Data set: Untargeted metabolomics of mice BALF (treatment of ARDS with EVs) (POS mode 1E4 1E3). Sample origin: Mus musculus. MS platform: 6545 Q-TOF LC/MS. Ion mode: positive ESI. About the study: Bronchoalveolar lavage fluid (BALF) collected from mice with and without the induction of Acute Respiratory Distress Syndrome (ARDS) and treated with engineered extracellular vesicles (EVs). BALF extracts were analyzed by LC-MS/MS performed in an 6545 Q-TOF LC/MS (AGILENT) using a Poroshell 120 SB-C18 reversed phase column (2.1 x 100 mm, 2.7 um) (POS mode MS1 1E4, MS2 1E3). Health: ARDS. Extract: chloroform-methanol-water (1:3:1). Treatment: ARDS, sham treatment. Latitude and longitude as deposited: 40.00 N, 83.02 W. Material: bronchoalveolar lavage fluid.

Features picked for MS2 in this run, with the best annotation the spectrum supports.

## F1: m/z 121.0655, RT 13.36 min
[77.0390,44] C6H5+ (C2H4O lost);
[84.9585,5];
[88.9523,17];
[91.0547,33] C7H7+ (CH2O lost);
[93.0701,100] C7H9+ (CO lost);
[121.0635,8] precursor
Interpretation: The ion is C8H9O+. Likely class: Benzene and substituted derivatives.

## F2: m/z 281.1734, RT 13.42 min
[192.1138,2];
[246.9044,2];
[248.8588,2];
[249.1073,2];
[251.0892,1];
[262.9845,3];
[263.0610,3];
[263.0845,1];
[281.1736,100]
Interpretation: Unassigned.

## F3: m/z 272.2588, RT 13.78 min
[57.0686,4];
[58.0649,3];
[86.0594,5] C4H8NO+;
[100.0761,17] C5H10NO+;
[254.2485,100] C16H32NO+ (H2O lost);
[272.2582,38] precursor
Interpretation: C16H34NO2+; most likely C16H33NO2 as [M+H]+. No structure assigned.
Ranked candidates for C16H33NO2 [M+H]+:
  CCCCCCCCCCCCN1CCOC(O)C1 (in silico), p=0.11
  something else, p=0.89
